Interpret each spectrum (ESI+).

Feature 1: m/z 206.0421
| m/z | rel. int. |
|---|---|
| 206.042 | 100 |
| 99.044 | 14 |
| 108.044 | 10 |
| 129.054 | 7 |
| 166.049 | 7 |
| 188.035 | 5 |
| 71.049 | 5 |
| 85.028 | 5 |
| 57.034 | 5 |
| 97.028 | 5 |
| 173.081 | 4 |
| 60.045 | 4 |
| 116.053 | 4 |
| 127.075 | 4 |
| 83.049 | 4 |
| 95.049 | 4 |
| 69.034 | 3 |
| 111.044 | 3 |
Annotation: Composition C8H9NNaO4+; not identified further. Another ion of the same compound would help confirm this. RT = 0.6 min.
Peaks: 57.034 = C3H5O+ | 60.045 = C2H6NO+ | 69.034 = C4H5O+ | 71.049 = C4H7O+ | 83.049 = C5H7O+ | 85.028 = C4H5O2+ | 95.049 = C6H7O+ | 97.028 = C5H5O2+ | 99.044 = C5H7O2+ | 108.044 = C6H6NO+ (loss of C2H3NaO3) | 111.044 = C6H7O2+ (loss of C2H2NNaO2) | 129.054 = C6H9O3+ (loss of C2NNaO) | 166.049 = C8H8NO3+ (loss of HNaO) | 206.042 = precursor

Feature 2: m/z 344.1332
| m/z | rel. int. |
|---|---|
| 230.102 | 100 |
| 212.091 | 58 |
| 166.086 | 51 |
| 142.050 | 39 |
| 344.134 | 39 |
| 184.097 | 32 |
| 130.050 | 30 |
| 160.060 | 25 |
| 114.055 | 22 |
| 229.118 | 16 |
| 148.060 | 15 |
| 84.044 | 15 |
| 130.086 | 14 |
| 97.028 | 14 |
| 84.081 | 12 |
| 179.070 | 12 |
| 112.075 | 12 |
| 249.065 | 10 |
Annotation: Composition C15H22NO8+; not identified further. RT = 0.8 min.
Peaks: 84.044 = C4H6NO+ | 84.081 = C5H10N+ | 97.028 = C5H5O2+ | 112.075 = C6H10NO+ | 114.055 = C5H8NO2+ | 130.050 = C5H8NO3+ | 130.086 = C6H12NO2+ | 142.050 = C6H8NO3+ | 148.060 = C5H10NO4+ | 160.060 = C6H10NO4+ | 166.086 = C9H12NO2+ | 179.070 = C10H11O3+ | 184.097 = C9H14NO3+ | 212.091 = C10H14NO4+ | 230.102 = C10H16NO5+ | 344.134 = precursor

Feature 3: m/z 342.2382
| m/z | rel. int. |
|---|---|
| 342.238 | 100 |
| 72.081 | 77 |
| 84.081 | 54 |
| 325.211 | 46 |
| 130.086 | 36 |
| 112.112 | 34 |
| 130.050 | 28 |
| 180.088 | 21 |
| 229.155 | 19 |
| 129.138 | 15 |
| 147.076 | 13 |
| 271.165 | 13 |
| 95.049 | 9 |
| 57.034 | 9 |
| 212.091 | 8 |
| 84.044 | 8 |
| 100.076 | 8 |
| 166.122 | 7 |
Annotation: Best ion formula, uncertain: C17H32N3O4+. RT = 0.5 min.
Peaks: 57.034 = C3H5O+ | 72.081 = C4H10N+ | 84.044 = C4H6NO+ | 84.081 = C5H10N+ | 95.049 = C6H7O+ | 100.076 = C5H10NO+ | 112.112 = C7H14N+ | 129.138 = C7H17N2+ | 130.050 = C5H8NO3+ | 130.086 = C6H12NO2+ | 147.076 = C5H11N2O3+ | 166.122 = C10H16NO+ | 212.091 = C10H14NO4+ | 229.155 = C11H21N2O3+ | 271.165 = C13H23N2O4+ (loss of C4H9N) | 325.211 = C17H29N2O4+ (loss of NH3) | 342.238 = precursor

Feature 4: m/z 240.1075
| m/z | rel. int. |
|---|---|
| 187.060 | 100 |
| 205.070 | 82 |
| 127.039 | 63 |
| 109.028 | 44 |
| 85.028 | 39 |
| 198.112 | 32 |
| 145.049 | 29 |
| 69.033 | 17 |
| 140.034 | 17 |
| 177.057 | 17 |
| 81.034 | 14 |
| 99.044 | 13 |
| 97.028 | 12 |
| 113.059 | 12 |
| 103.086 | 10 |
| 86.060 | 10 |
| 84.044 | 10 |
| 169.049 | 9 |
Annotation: Ion C8H18NO7+, likely [M+NH4]+ of C8H14O7; structure open. RT = 0.4 min.
Peaks: 69.033 = C4H5O+ | 81.034 = C5H5O+ | 85.028 = C4H5O2+ | 97.028 = C5H5O2+ | 99.044 = C5H7O2+ | 109.028 = C6H5O2+ | 113.059 = C6H9O2+ | 127.039 = C6H7O3+ | 145.049 = C6H9O4+ (loss of C2H9NO3) | 169.049 = C8H9O4+ (loss of H9NO3) | 187.060 = C8H11O5+ (loss of 2 H2O + NH3) | 205.070 = C8H13O6+ (loss of H2O + NH3)

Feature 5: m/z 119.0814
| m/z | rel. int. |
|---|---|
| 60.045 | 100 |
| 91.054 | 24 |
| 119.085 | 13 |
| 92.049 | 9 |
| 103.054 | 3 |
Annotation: Composition C4H11N2O2+; not identified further. RT = 0.6 min.
Peaks: 60.045 = C2H6NO+ (loss of C2H5NO)

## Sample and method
Organism: Alternaria
Mass spectrometer: Q Exactive
Study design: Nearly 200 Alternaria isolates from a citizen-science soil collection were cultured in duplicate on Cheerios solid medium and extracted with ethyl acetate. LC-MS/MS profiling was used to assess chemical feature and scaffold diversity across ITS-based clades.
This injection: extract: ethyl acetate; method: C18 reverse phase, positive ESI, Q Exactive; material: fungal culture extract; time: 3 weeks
Study: Chemical and Genetic Fungal Diversity
Repository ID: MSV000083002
